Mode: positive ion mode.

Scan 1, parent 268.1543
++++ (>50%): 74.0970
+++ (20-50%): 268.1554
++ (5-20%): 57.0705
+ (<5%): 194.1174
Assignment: Composition C14H22NO4+; not identified further. Confidence 0.99. RT 77 s.
Peaks:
- 57.0705: C4H9+
- 74.0970: C4H12N+ (loss of C10H10O4)
- 268.1554: C14H22NO4+ (precursor)

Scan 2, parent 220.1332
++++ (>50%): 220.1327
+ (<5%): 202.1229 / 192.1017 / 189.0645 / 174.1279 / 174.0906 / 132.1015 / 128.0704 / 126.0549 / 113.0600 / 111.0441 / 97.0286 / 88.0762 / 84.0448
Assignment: Composition C13H18NO2+; not identified further. Confidence 0.99. RT 77 s.
Peaks:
- 84.0448: C4H6NO+ (loss of C9H12O)
- 88.0762: C4H10NO+ (loss of C9H8O)
- 97.0286: C5H5O2+ (loss of C8H13N)
- 111.0441: C6H7O2+ (loss of C7H11N)
- 113.0600: C6H9O2+ (loss of C7H9N)
- 126.0549: C6H8NO2+ (loss of C7H10)
- 128.0704: C6H10NO2+ (loss of C7H8)
- 132.1015: C6H14NO2+ (loss of C7H4)
- 174.1279: C12H16N+ (loss of CH2O2)
- 192.1017: C11H14NO2+ (loss of C2H4)
- 202.1229: C13H16NO+ (loss of H2O)
- 220.1327: C13H18NO2+ (precursor)

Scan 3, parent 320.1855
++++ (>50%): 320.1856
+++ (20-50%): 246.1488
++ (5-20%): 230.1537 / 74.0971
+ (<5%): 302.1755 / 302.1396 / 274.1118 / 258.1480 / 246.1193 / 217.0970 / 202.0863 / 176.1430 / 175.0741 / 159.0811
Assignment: Composition C18H26NO4+; not identified further. Confidence 0.96. RT 103 s.
Peaks:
- 74.0971: C4H12N+
- 159.0811: C11H11O+ (loss of C7H15NO3)
- 176.1430: C12H18N+ (loss of C6H8O4)
- 202.0863: C12H12NO2+ (loss of C6H14O2)
- 230.1537: C15H20NO+ (loss of C3H6O3)
- 246.1488: C15H20NO2+ (loss of C3H6O2)
- 302.1755: C18H24NO3+ (loss of H2O)
- 320.1856: C18H26NO4+ (precursor)

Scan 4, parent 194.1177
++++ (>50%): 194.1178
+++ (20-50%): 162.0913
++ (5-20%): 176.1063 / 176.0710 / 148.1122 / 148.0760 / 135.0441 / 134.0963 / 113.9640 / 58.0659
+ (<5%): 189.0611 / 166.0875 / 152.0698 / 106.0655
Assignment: Composition C11H16NO2+; not identified further. Confidence 1.00. RT 97 s.
Peaks:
- 58.0659: C3H8N+ (loss of C8H8O2)
- 106.0655: C7H8N+ (loss of C4H8O2)
- 134.0963: C9H12N+ (loss of C2H4O2)
- 135.0441: C8H7O2+ (loss of C3H9N)
- 148.0760: C9H10NO+ (loss of C2H6O)
- 148.1122: C10H14N+ (loss of CH2O2)
- 162.0913: C10H12NO+ (loss of CH4O)
- 166.0875: C9H12NO2+ (loss of C2H4)
- 194.1178: C11H16NO2+ (precursor)

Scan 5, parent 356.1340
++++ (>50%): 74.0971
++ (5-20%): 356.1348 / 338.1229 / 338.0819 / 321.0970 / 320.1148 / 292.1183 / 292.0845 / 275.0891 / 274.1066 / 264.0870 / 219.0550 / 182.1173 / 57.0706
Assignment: Composition C16H22NO8+; not identified further. Confidence 0.94. RT 141 s.
Peaks:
- 57.0706: C4H9+
- 74.0971: C4H12N+
- 182.1173: C10H16NO2+ (loss of C6H6O6)
- 264.0870: C13H14NO5+ (loss of C3H8O3)
- 292.1183: C15H18NO5+ (loss of CH2O2 + H2O)
- 321.0970: C16H17O7+ (loss of H2O + NH3)
- 356.1348: C16H22NO8+ (precursor)

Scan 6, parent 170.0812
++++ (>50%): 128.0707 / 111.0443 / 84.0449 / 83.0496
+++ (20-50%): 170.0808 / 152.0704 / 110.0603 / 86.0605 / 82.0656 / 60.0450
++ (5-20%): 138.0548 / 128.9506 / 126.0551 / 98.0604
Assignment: Composition C8H12NO3+; not identified further. May be an in-source fragment. Confidence 1.00. RT 82 s.
Peaks:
- 60.0450: C2H6NO+ (loss of C6H6O2)
- 82.0656: C5H8N+ (loss of C3H4O3)
- 83.0496: C5H7O+ (loss of C3H5NO2)
- 84.0449: C4H6NO+ (loss of C4H6O2)
- 86.0605: C4H8NO+ (loss of C4H4O2)
- 98.0604: C5H8NO+ (loss of C3H4O2)
- 110.0603: C6H8NO+ (loss of C2H4O2)
- 111.0443: C6H7O2+ (loss of C2H5NO)
- 126.0551: C6H8NO2+ (loss of C2H4O)
- 128.0707: C6H10NO2+ (loss of C2H2O)
- 138.0548: C7H8NO2+ (loss of CH4O)
- 152.0704: C8H10NO2+ (loss of H2O)
- 170.0808: C8H12NO3+ (precursor)

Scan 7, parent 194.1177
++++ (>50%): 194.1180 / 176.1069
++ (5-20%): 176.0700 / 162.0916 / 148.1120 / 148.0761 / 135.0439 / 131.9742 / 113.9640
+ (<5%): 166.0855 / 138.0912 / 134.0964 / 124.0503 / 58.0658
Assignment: Composition C11H16NO2+; not identified further. Confidence 1.00. RT 88 s.
Peaks:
- 58.0658: C3H8N+ (loss of C8H8O2)
- 134.0964: C9H12N+ (loss of C2H4O2)
- 135.0439: C8H7O2+ (loss of C3H9N)
- 138.0912: C8H12NO+ (loss of C3H4O)
- 148.0761: C9H10NO+ (loss of C2H6O)
- 148.1120: C10H14N+ (loss of CH2O2)
- 162.0916: C10H12NO+ (loss of CH4O)
- 176.1069: C11H14NO+ (loss of H2O)
- 194.1180: C11H16NO2+ (precursor)

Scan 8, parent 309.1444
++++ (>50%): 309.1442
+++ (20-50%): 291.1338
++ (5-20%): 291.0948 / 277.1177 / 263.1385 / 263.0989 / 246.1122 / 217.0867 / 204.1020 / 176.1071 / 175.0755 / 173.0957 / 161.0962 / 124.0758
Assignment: Composition C15H21N2O5+; not identified further. Confidence 0.93. RT 123 s.
Peaks:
- 124.0758: C7H10NO+ (loss of C8H11NO4)
- 161.0962: C11H13O+ (loss of C4H8N2O4)
- 173.0957: C12H13O+ (loss of C3H8N2O4)
- 175.0755: C11H11O2+ (loss of C4H10N2O3)
- 176.1071: C11H14NO+ (loss of C4H7NO4)
- 204.1020: C12H14NO2+ (loss of C3H7NO3)
- 217.0867: C13H13O3+ (loss of C2H8N2O2)
- 246.1122: C14H16NO3+ (loss of CH5NO2)
- 291.1338: C15H19N2O4+ (loss of H2O)
- 309.1442: C15H21N2O5+ (precursor)

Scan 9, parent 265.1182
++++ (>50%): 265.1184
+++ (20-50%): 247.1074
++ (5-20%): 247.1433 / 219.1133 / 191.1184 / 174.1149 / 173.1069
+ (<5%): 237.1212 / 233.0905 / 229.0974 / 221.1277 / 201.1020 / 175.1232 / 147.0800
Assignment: Composition C13H17N2O4+; not identified further. Confidence 1.00. RT 83 s.
Peaks:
- 147.0800: C10H11O+ (loss of C3H6N2O3)
- 173.1069: C11H13N2+ (loss of C2H4O4)
- 174.1149: C11H14N2+•
- 175.1232: C11H15N2+ (loss of C2H2O4)
- 191.1184: C11H15N2O+ (loss of C2H2O3)
- 201.1020: C12H13N2O+ (loss of CH2O2 + H2O)
- 219.1133: C12H15N2O2+ (loss of CH2O2)
- 229.0974: C13H13N2O2+ (loss of 2 H2O)
- 247.1074: C13H15N2O3+ (loss of H2O)
- 265.1184: C13H17N2O4+ (precursor)

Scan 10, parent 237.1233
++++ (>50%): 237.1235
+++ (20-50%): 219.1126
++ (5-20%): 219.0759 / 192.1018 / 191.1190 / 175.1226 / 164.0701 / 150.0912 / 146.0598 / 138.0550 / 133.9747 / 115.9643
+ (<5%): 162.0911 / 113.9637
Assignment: Composition C12H17N2O3+; not identified further. Confidence 0.99. RT 80 s.
Peaks:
- 138.0550: C7H8NO2+ (loss of C5H9NO)
- 146.0598: C9H8NO+ (loss of C3H9NO2)
- 150.0912: C9H12NO+ (loss of C3H5NO2)
- 162.0911: C10H12NO+ (loss of C2H5NO2)
- 164.0701: C9H10NO2+ (loss of C3H7NO)
- 175.1226: C11H15N2+ (loss of CH2O3)
- 191.1190: C11H15N2O+ (loss of CH2O2)
- 192.1018: C11H14NO2+ (loss of CH3NO)
- 219.1126: C12H15N2O2+ (loss of H2O)
- 237.1235: C12H17N2O3+ (precursor)

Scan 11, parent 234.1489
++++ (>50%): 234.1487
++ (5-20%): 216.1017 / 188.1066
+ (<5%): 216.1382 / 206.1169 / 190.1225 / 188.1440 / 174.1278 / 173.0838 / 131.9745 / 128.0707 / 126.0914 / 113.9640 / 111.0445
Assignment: Composition C14H20NO2+; not identified further. Confidence 0.99. RT 93 s.
Peaks:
- 111.0445: C6H7O2+ (loss of C8H13N)
- 126.0914: C7H12NO+ (loss of C7H8O)
- 128.0707: C6H10NO2+ (loss of C8H10)
- 174.1278: C12H16N+ (loss of C2H4O2)
- 188.1066: C12H14NO+ (loss of C2H6O)
- 188.1440: C13H18N+ (loss of CH2O2)
- 190.1225: C12H16NO+ (loss of C2H4O)
- 216.1382: C14H18NO+ (loss of H2O)
- 234.1487: C14H20NO2+ (precursor)

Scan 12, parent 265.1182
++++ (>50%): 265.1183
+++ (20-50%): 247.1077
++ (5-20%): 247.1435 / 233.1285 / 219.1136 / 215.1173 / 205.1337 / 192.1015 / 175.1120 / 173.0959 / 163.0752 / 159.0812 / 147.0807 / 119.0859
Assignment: Composition C13H17N2O4+; not identified further. Confidence 0.98. RT 134 s.
Peaks:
- 119.0859: C9H11+ (loss of C4H6N2O4)
- 147.0807: C10H11O+ (loss of C3H6N2O3)
- 159.0812: C11H11O+ (loss of C2H6N2O3)
- 163.0752: C10H11O2+ (loss of C3H6N2O2)
- 173.0959: C12H13O+ (loss of CH4N2O3)
- 175.1120: C12H15O+ (loss of CH2N2O3)
- 192.1015: C11H14NO2+ (loss of C2H3NO2)
- 219.1136: C12H15N2O2+ (loss of CH2O2)
- 247.1077: C13H15N2O3+ (loss of H2O)
- 265.1183: C13H17N2O4+ (precursor)

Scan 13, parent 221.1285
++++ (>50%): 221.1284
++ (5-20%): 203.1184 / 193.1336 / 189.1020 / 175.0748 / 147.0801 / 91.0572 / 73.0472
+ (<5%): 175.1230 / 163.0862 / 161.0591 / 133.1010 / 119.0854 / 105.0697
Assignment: Composition C12H17N2O2+; not identified further. Confidence 0.98. RT 104 s.
Peaks:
- 105.0697: C8H9+ (loss of C4H8N2O2)
- 119.0854: C9H11+ (loss of C3H6N2O2)
- 133.1010: C10H13+ (loss of C2H4N2O2)
- 147.0801: C10H11O+ (loss of C2H6N2O)
- 163.0862: C9H11N2O+ (loss of C3H6O)
- 175.0748: C11H11O2+ (loss of CH6N2)
- 175.1230: C11H15N2+ (loss of CH2O2)
- 189.1020: C11H13N2O+ (loss of CH4O)
- 193.1336: C11H17N2O+ (loss of CO)
- 203.1184: C12H15N2O+ (loss of H2O)
- 221.1284: C12H17N2O2+ (precursor)

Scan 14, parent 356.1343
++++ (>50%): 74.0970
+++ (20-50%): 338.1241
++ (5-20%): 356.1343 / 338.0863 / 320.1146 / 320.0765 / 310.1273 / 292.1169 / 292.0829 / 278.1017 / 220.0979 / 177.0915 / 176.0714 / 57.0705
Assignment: Composition C16H22NO8+; not identified further. Confidence 0.94. RT 124 s.
Peaks:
- 57.0705: C4H9+
- 74.0970: C4H12N+
- 176.0714: C10H10NO2+ (loss of C6H12O6)
- 177.0915: C11H13O2+ (loss of C5H9NO6)
- 220.0979: C12H14NO3+ (loss of C4H8O5)
- 292.0829: C14H14NO6+ (loss of C2H8O2)
- 320.1146: C16H18NO6+ (loss of 2 H2O)
- 338.1241: C16H20NO7+ (loss of H2O)
- 356.1343: C16H22NO8+ (precursor)

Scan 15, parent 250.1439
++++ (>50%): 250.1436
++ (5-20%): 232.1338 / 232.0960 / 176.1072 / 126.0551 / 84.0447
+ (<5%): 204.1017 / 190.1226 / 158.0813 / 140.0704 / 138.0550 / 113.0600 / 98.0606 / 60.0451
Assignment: Composition C14H20NO3+; not identified further. Confidence 0.97. RT 75 s.
Peaks:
- 60.0451: C2H6NO+ (loss of C12H14O2)
- 84.0447: C4H6NO+ (loss of C10H14O2)
- 98.0606: C5H8NO+ (loss of C9H12O2)
- 113.0600: C6H9O2+ (loss of C8H11NO)
- 126.0551: C6H8NO2+ (loss of C8H12O)
- 138.0550: C7H8NO2+ (loss of C7H12O)
- 140.0704: C7H10NO2+ (loss of C7H10O)
- 158.0813: C7H12NO3+ (loss of C7H8)
- 176.1072: C11H14NO+ (loss of C3H6O2)
- 190.1226: C12H16NO+ (loss of C2H4O2)
- 204.1017: C12H14NO2+ (loss of C2H6O)
- 232.1338: C14H18NO2+ (loss of H2O)
- 250.1436: C14H20NO3+ (precursor)

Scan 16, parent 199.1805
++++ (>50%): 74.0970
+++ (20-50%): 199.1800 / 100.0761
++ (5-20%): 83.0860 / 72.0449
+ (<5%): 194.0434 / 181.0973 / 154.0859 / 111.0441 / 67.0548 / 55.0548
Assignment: Ion C11H23N2O+, likely [M+H]+ of C11H22N2O; structure open. Confidence 0.93. RT 76 s.
Peaks:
- 72.0449: C3H6NO+ (loss of C8H17N)
- 74.0970: C4H12N+ (loss of C7H11NO)
- 83.0860: C6H11+ (loss of C5H12N2O)
- 100.0761: C5H10NO+ (loss of C6H13N)
- 199.1800: C11H23N2O+ (precursor)
Ranked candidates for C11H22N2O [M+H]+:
- 3-cyclohexyl-1,1-diethylurea, CCN(CC)C(=O)NC1CCCCC1 (20%)
- other (80%)

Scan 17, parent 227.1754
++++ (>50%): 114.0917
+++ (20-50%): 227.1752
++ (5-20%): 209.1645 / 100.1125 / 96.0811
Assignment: Composition C12H23N2O2+; not identified further. Confidence 0.99. RT 118 s.
Peaks:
- 96.0811: C6H10N+ (loss of C6H13NO2)
- 100.1125: C6H14N+ (loss of C6H9NO2)
- 114.0917: C6H12NO+ (loss of C6H11NO)
- 209.1645: C12H21N2O+ (loss of H2O)
- 227.1752: C12H23N2O2+ (precursor)

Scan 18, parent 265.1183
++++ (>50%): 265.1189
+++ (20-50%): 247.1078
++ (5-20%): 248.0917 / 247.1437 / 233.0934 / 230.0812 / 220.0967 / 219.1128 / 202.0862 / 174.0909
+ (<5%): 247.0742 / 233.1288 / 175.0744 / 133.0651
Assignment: Composition C13H17N2O4+; not identified further. Confidence 0.95. RT 95 s.
Peaks:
- 133.0651: C9H9O+ (loss of C4H8N2O3)
- 174.0909: C11H12NO+ (loss of C2H5NO3)
- 202.0862: C12H12NO2+ (loss of CH5NO2)
- 219.1128: C12H15N2O2+ (loss of CH2O2)
- 220.0967: C12H14NO3+ (loss of CH3NO)
- 230.0812: C13H12NO3+ (loss of H2O + NH3)
- 233.0934: C12H13N2O3+ (loss of CH4O)
- 247.1078: C13H15N2O3+ (loss of H2O)
- 248.0917: C13H14NO4+ (loss of NH3)
- 265.1189: C13H17N2O4+ (precursor)

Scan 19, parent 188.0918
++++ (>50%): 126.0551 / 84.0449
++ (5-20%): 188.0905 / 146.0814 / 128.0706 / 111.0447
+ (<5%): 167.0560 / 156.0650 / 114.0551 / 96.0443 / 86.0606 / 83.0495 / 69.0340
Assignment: Composition C8H14NO4+; not identified further. Confidence 1.00. RT 77 s.
Peaks:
- 69.0340: C4H5O+ (loss of C4H9NO3)
- 84.0449: C4H6NO+ (loss of C4H8O3)
- 86.0606: C4H8NO+ (loss of C4H6O3)
- 111.0447: C6H7O2+ (loss of C2H7NO2)
- 114.0551: C5H8NO2+ (loss of C3H6O2)
- 126.0551: C6H8NO2+ (loss of C2H6O2)
- 128.0706: C6H10NO2+ (loss of C2H4O2)
- 146.0814: C6H12NO3+ (loss of C2H2O)
- 156.0650: C7H10NO3+ (loss of CH4O)
- 188.0905: C8H14NO4+ (precursor)

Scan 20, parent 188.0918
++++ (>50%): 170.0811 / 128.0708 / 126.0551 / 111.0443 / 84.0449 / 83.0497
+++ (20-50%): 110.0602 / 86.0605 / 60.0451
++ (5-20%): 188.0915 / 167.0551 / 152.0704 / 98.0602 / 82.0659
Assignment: Composition C8H14NO4+; not identified further. Confidence 1.00. RT 83 s.
Peaks:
- 60.0451: C2H6NO+ (loss of C6H8O3)
- 82.0659: C5H8N+ (loss of C3H6O4)
- 83.0497: C5H7O+ (loss of C3H7NO3)
- 84.0449: C4H6NO+ (loss of C4H8O3)
- 86.0605: C4H8NO+ (loss of C4H6O3)
- 98.0602: C5H8NO+ (loss of C3H6O3)
- 110.0602: C6H8NO+ (loss of C2H6O3)
- 111.0443: C6H7O2+ (loss of C2H7NO2)
- 126.0551: C6H8NO2+ (loss of C2H6O2)
- 128.0708: C6H10NO2+ (loss of C2H4O2)
- 152.0704: C8H10NO2+ (loss of 2 H2O)
- 170.0811: C8H12NO3+ (loss of H2O)
- 188.0915: C8H14NO4+ (precursor)

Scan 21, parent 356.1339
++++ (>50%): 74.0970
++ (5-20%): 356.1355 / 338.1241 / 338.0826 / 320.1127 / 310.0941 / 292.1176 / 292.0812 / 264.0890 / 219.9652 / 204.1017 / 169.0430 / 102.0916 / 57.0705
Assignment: Composition C16H22NO8+; not identified further. Confidence 0.94. RT 134 s.
Peaks:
- 57.0705: C4H9+
- 74.0970: C4H12N+
- 102.0916: C5H12NO+
- 204.1017: C12H14NO2+ (loss of C4H8O6)
- 320.1127: C16H18NO6+ (loss of 2 H2O)
- 338.1241: C16H20NO7+ (loss of H2O)
- 356.1355: C16H22NO8+ (precursor)

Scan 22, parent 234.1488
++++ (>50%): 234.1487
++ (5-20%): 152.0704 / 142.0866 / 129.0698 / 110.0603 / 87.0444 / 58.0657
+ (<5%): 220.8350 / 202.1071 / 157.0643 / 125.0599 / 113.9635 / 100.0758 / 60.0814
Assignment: Composition C14H20NO2+; not identified further. Confidence 0.94. RT 106 s.
Peaks:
- 58.0657: C3H8N+ (loss of C11H12O2)
- 60.0814: C3H10N+ (loss of C11H10O2)
- 87.0444: C4H7O2+ (loss of C10H13N)
- 100.0758: C5H10NO+ (loss of C9H10O)
- 110.0603: C6H8NO+ (loss of C8H12O)
- 125.0599: C7H9O2+ (loss of C7H11N)
- 129.0698: C10H9+ (loss of C4H11NO2)
- 142.0866: C7H12NO2+ (loss of C7H8)
- 152.0704: C8H10NO2+ (loss of C6H10)
- 157.0643: C11H9O+ (loss of C3H11NO)
- 234.1487: C14H20NO2+ (precursor)

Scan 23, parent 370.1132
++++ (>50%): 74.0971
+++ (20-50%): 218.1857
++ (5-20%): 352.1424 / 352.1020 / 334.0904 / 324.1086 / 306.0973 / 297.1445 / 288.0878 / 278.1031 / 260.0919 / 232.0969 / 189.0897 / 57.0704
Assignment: Ion formula probably C16H20NO9+. Confidence 0.64. RT 133 s.
Peaks:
- 57.0704: C4H9+
- 74.0971: C4H12N+
- 232.0969: C13H14NO3+ (loss of C3H6O6)
- 260.0919: C14H14NO4+ (loss of C2H6O5)
- 278.1031: C14H16NO5+ (loss of C2H4O4)
- 288.0878: C15H14NO5+ (loss of CH6O4)
- 306.0973: C15H16NO6+ (loss of CH2O2 + H2O)
- 324.1086: C15H18NO7+ (loss of CH2O2)

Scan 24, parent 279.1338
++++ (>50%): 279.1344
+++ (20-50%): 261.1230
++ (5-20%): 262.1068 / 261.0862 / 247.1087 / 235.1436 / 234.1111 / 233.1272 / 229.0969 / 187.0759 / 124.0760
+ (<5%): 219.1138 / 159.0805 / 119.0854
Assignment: Composition C14H19N2O4+; not identified further. Confidence 0.95. RT 114 s.
Peaks:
- 119.0854: C9H11+ (loss of C5H8N2O4)
- 124.0760: C7H10NO+ (loss of C7H9NO3)
- 159.0805: C11H11O+ (loss of C3H8N2O3)
- 187.0759: C12H11O2+ (loss of C2H8N2O2)
- 219.1138: C12H15N2O2+ (loss of C2H4O2)
- 229.0969: C13H13N2O2+ (loss of CH6O2)
- 247.1087: C13H15N2O3+ (loss of CH4O)
- 261.1230: C14H17N2O3+ (loss of H2O)
- 279.1344: C14H19N2O4+ (precursor)

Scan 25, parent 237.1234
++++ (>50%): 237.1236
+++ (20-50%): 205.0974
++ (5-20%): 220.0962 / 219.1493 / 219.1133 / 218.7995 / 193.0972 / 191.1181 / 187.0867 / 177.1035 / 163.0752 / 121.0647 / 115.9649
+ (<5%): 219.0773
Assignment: Composition C12H17N2O3+; not identified further. Confidence 0.98. RT 97 s.
Peaks:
- 121.0647: C8H9O+ (loss of C4H8N2O2)
- 163.0752: C10H11O2+ (loss of C2H6N2O)
- 177.1035: C10H13N2O+ (loss of C2H4O2)
- 187.0867: C11H11N2O+ (loss of CH6O2)
- 191.1181: C11H15N2O+ (loss of CH2O2)
- 193.0972: C10H13N2O2+ (loss of C2H4O)
- 205.0974: C11H13N2O2+ (loss of CH4O)
- 219.1133: C12H15N2O2+ (loss of H2O)
- 237.1236: C12H17N2O3+ (precursor)

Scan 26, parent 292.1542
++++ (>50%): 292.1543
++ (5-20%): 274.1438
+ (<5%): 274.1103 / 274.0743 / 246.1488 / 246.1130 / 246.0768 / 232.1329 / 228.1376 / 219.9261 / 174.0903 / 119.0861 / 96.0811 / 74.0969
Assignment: Composition C16H22NO4+; not identified further. Confidence 0.98. RT 85 s.
Peaks:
- 74.0969: C4H12N+
- 96.0811: C6H10N+ (loss of C10H12O4)
- 119.0861: C9H11+ (loss of C7H11NO4)
- 232.1329: C14H18NO2+ (loss of C2H4O2)
- 246.1130: C14H16NO3+ (loss of C2H6O)
- 246.1488: C15H20NO2+ (loss of CH2O2)
- 274.1438: C16H20NO3+ (loss of H2O)
- 292.1543: C16H22NO4+ (precursor)

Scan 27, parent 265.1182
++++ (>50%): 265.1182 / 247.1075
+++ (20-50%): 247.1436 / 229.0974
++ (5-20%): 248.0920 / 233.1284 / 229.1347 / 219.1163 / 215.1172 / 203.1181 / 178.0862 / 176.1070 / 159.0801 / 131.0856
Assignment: Composition C13H17N2O4+; not identified further. Confidence 0.99. RT 123 s.
Peaks:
- 131.0856: C10H11+ (loss of C3H6N2O4)
- 159.0801: C11H11O+ (loss of C2H6N2O3)
- 176.1070: C11H14NO+ (loss of C2H3NO3)
- 178.0862: C10H12NO2+ (loss of C3H5NO2)
- 203.1181: C12H15N2O+ (loss of CH2O3)
- 229.0974: C13H13N2O2+ (loss of 2 H2O)
- 247.1075: C13H15N2O3+ (loss of H2O)
- 248.0920: C13H14NO4+ (loss of NH3)
- 265.1182: C13H17N2O4+ (precursor)

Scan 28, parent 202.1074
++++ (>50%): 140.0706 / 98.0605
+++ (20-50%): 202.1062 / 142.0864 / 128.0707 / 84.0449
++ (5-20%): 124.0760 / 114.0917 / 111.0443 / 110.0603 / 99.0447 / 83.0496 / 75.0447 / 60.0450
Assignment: Composition C9H16NO4+; not identified further. Confidence 1.00. RT 87 s.
Peaks:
- 60.0450: C2H6NO+ (loss of C7H10O3)
- 75.0447: C3H7O2+ (loss of C6H9NO2)
- 83.0496: C5H7O+ (loss of C4H9NO3)
- 84.0449: C4H6NO+ (loss of C5H10O3)
- 98.0605: C5H8NO+ (loss of C4H8O3)
- 99.0447: C5H7O2+ (loss of C4H9NO2)
- 110.0603: C6H8NO+ (loss of C3H8O3)
- 111.0443: C6H7O2+ (loss of C3H9NO2)
- 114.0917: C6H12NO+ (loss of C3H4O3)
- 124.0760: C7H10NO+ (loss of C2H6O3)
- 128.0707: C6H10NO2+ (loss of C3H6O2)
- 140.0706: C7H10NO2+ (loss of C2H6O2)
- 142.0864: C7H12NO2+ (loss of C2H4O2)
- 202.1062: C9H16NO4+ (precursor)

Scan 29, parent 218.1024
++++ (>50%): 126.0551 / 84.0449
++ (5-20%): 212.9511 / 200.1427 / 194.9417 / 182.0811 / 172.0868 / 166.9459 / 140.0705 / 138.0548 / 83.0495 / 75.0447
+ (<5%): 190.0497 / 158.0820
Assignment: Composition C9H16NO5+; not identified further. Confidence 0.99. RT 100 s.
Peaks:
- 75.0447: C3H7O2+ (loss of C6H9NO3)
- 83.0495: C5H7O+ (loss of C4H9NO4)
- 84.0449: C4H6NO+ (loss of C5H10O4)
- 126.0551: C6H8NO2+ (loss of C3H8O3)
- 138.0548: C7H8NO2+ (loss of C2H8O3)
- 140.0705: C7H10NO2+ (loss of C2H6O3)
- 158.0820: C7H12NO3+ (loss of C2H4O2)
- 182.0811: C9H12NO3+ (loss of 2 H2O)
Ranked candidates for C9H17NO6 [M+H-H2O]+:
- COCC1OC(O)C(NC(C)=O)C(O)C1O (16%)
- COC1C(CO)OC(O)C(NC(C)=O)C1O (5%)
- COC1C(O)C(CO)OC(O)C1NC(C)=O (3%)
- other (76%)

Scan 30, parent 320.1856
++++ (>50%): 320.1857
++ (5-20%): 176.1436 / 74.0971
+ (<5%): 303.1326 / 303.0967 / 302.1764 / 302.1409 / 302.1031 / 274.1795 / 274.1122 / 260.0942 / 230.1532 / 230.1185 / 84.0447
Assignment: Composition C18H26NO4+; not identified further. Confidence 0.98. RT 129 s.
Peaks:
- 74.0971: C4H12N+
- 84.0447: C4H6NO+
- 176.1436: C12H18N+ (loss of C6H8O4)
- 230.1185: C14H16NO2+ (loss of C4H10O2)
- 302.1764: C18H24NO3+ (loss of H2O)
- 320.1857: C18H26NO4+ (precursor)
Ranked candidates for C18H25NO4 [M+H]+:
- CC1=CC(C2CCC3N2CCCCC32CC(C)C(=O)O2)OC1=O (16%)
- CCCCN1C(=O)C(O)C(C(=O)OCC)C1c1ccc(C)cc1 (4%)
- other (80%)

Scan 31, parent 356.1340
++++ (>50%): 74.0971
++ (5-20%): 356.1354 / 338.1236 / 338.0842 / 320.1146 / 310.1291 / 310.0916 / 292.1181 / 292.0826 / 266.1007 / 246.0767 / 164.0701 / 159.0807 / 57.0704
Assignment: Composition C16H22NO8+; not identified further. Confidence 0.94. RT 118 s.
Peaks:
- 57.0704: C4H9+
- 74.0971: C4H12N+
- 159.0807: C11H11O+ (loss of C5H11NO7)
- 164.0701: C9H10NO2+ (loss of C7H12O6)
- 246.0767: C13H12NO4+ (loss of C3H10O4)
- 292.0826: C14H14NO6+ (loss of C2H8O2)
- 292.1181: C15H18NO5+ (loss of CH2O2 + H2O)
- 310.1291: C15H20NO6+ (loss of CH2O2)
- 338.1236: C16H20NO7+ (loss of H2O)
- 356.1354: C16H22NO8+ (precursor)

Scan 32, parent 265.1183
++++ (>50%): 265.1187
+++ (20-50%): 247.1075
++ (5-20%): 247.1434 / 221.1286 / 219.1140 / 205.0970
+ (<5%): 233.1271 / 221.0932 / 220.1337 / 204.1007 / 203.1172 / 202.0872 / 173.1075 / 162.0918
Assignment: Composition C13H17N2O4+; not identified further. Confidence 0.99. RT 89 s.
Peaks:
- 162.0918: C10H12NO+ (loss of C3H5NO3)
- 173.1075: C11H13N2+ (loss of C2H4O4)
- 202.0872: C12H12NO2+ (loss of CH5NO2)
- 205.0970: C11H13N2O2+ (loss of C2H4O2)
- 219.1140: C12H15N2O2+ (loss of CH2O2)
- 221.0932: C11H13N2O3+ (loss of C2H4O)
- 221.1286: C12H17N2O2+ (loss of CO2)
- 247.1075: C13H15N2O3+ (loss of H2O)
- 265.1187: C13H17N2O4+ (precursor)

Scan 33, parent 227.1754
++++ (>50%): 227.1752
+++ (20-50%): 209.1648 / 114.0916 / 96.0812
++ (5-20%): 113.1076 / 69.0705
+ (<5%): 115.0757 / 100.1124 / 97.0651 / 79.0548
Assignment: Composition C12H23N2O2+; not identified further. Confidence 0.99. RT 112 s.
Peaks:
- 69.0705: C5H9+ (loss of C7H14N2O2)
- 79.0548: C6H7+ (loss of C6H16N2O2)
- 96.0812: C6H10N+ (loss of C6H13NO2)
- 97.0651: C6H9O+ (loss of C6H14N2O)
- 100.1124: C6H14N+ (loss of C6H9NO2)
- 113.1076: C6H13N2+ (loss of C6H10O2)
- 114.0916: C6H12NO+ (loss of C6H11NO)
- 115.0757: C6H11O2+ (loss of C6H12N2)
- 209.1648: C12H21N2O+ (loss of H2O)
- 227.1752: C12H23N2O2+ (precursor)

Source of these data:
Source given for the study: environmental samples
Mass spectrometer: Q Exactive
Run details: material: seawater dissolved organic matter (PPL extract); method: LC-MS/MS positive mode, Q Exactive; setting: shipboard incubation experiment
Project: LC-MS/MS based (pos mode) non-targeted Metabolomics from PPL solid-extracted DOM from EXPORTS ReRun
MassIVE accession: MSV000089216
